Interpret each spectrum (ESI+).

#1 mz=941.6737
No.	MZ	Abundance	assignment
1	453.335	228	C30H45O3+
2	454.339	65
3	471.345	999	C30H47O4+
4	472.348	295
5	473.355	45
Interpretation: The ion is C60H93O8+. Class: Prenol lipids. Estimated probability 0.98. It comes off at 19.6 min.
Ranked candidates for C30H46O4 [2M+H]+: enoxolone, CC1(C(=O)O)CCC2(C)CCC3(C)C(=CC(=O)C4C5(C)CCC(O)C(C)(C)C5CCC43C)C2C1, p=30%; Camaldulenic acid, CC1(C)CCC2(C(=O)O)CCC3(C)C(=C2C1)C=CC1C2(C)CC(O)C(O)C(C)(C)C2CCC13C, p=6%; Virgatic acid, CC1(C)CCC2(C(=O)O)CCC3(C)C(=CCC4C5(C)C(=O)CC(O)C(C)(C)C5CCC43C)C2C1, p=4%; something else, p=60%

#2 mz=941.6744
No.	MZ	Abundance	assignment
1	453.337	226
2	454.339	65
3	471.346	999	C30H47O4+
4	472.349	283
5	473.354	53
6	941.686	87	C60H93O8+ (precursor)
Interpretation: The ion is C60H93O8+. Estimated probability 0.98. It comes off at 19.6 min.
Ranked candidates for C30H46O4 [2M+H]+: enoxolone, CC1(C(=O)O)CCC2(C)CCC3(C)C(=CC(=O)C4C5(C)CCC(O)C(C)(C)C5CCC43C)C2C1, p=30%; Camaldulenic acid, CC1(C)CCC2(C(=O)O)CCC3(C)C(=C2C1)C=CC1C2(C)CC(O)C(O)C(C)(C)C2CCC13C, p=6%; Virgatic acid, CC1(C)CCC2(C(=O)O)CCC3(C)C(=CCC4C5(C)C(=O)CC(O)C(C)(C)C5CCC43C)C2C1, p=4%; something else, p=60%

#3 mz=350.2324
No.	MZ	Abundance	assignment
1	117.069	66	C9H9+
2	135.044	71	C8H7O2+
3	149.060	103	C9H9O2+
4	161.058	68	C10H9O2+
5	189.052	40	C11H9O3+
6	203.068	197
7	297.186	89	C20H25O2+ (2 H2O + NH3 lost)
8	315.196	999	C20H27O3+ (H2O + NH3 lost)
9	316.198	139
10	317.206	41
11	333.212	86
Interpretation: The ion is C20H32NO4+. Estimated probability 0.97. It comes off at 14.7 min.

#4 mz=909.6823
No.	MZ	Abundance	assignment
1	164.938	42
2	177.162	112	C13H21+
3	201.159	50
4	203.183	95
5	205.157	192	C14H21O+
6	207.182	51
7	249.187	69	C16H25O2+
8	261.220	48	C18H29O+
9	391.340	60
10	409.340	897
11	410.355	270
12	411.363	130	C29H47O+
13	437.335	532
14	438.346	135
15	439.400	48
16	455.353	999	C30H47O3+
17	456.354	337
18	457.349	66
19	496.978	46
20	593.953	41
21	741.653	62	C52H85O2+
Interpretation: The ion is C60H93O6+. Estimated probability 0.95. It comes off at 20.9 min.

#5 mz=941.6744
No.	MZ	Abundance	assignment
1	453.335	240	C30H45O3+
2	454.338	69
3	471.345	999	C30H47O4+
4	472.348	303
5	473.355	45
6	941.684	109	C60H93O8+ (precursor)
Interpretation: The ion is C60H93O8+. Class: Prenol lipids. Estimated probability 0.98. It comes off at 19.6 min.
Ranked candidates for C30H46O4 [2M+H]+: enoxolone, CC1(C(=O)O)CCC2(C)CCC3(C)C(=CC(=O)C4C5(C)CCC(O)C(C)(C)C5CCC43C)C2C1, p=30%; Camaldulenic acid, CC1(C)CCC2(C(=O)O)CCC3(C)C(=C2C1)C=CC1C2(C)CC(O)C(O)C(C)(C)C2CCC13C, p=6%; Virgatic acid, CC1(C)CCC2(C(=O)O)CCC3(C)C(=CCC4C5(C)C(=O)CC(O)C(C)(C)C5CCC43C)C2C1, p=4%; something else, p=60%

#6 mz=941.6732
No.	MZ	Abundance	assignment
1	453.335	238	C30H45O3+
2	454.335	79
3	471.346	999	C30H47O4+
4	472.348	284
5	941.685	90	C60H93O8+ (precursor)
Interpretation: The ion is C60H93O8+. Estimated probability 0.98. It comes off at 19.6 min.
Ranked candidates for C30H46O4 [2M+H]+: enoxolone, CC1(C(=O)O)CCC2(C)CCC3(C)C(=CC(=O)C4C5(C)CCC(O)C(C)(C)C5CCC43C)C2C1, p=30%; Camaldulenic acid, CC1(C)CCC2(C(=O)O)CCC3(C)C(=C2C1)C=CC1C2(C)CC(O)C(O)C(C)(C)C2CCC13C, p=6%; Virgatic acid, CC1(C)CCC2(C(=O)O)CCC3(C)C(=CCC4C5(C)C(=O)CC(O)C(C)(C)C5CCC43C)C2C1, p=4%; something else, p=60%

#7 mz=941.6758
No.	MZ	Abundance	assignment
1	453.335	247	C30H45O3+
2	454.337	69
3	471.346	999	C30H47O4+
4	472.349	305
5	941.685	70	C60H93O8+ (precursor)
Interpretation: The ion is C60H93O8+. Class: Prenol lipids. Estimated probability 0.98. It comes off at 19.6 min.
Ranked candidates for C30H46O4 [2M+H]+: enoxolone, CC1(C(=O)O)CCC2(C)CCC3(C)C(=CC(=O)C4C5(C)CCC(O)C(C)(C)C5CCC43C)C2C1, p=30%; Camaldulenic acid, CC1(C)CCC2(C(=O)O)CCC3(C)C(=C2C1)C=CC1C2(C)CC(O)C(O)C(C)(C)C2CCC13C, p=6%; Virgatic acid, CC1(C)CCC2(C(=O)O)CCC3(C)C(=CCC4C5(C)C(=O)CC(O)C(C)(C)C5CCC43C)C2C1, p=4%; something else, p=60%

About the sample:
Sample origin: Eremophila tietkensii
Acquired on: micrOTOF-Q II
Study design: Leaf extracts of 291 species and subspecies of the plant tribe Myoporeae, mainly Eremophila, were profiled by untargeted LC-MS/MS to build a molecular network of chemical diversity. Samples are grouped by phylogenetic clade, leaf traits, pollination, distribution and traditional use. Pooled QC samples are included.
This injection: setting: eremean; material: leaf extract; phylogenetic clade: h11
Title: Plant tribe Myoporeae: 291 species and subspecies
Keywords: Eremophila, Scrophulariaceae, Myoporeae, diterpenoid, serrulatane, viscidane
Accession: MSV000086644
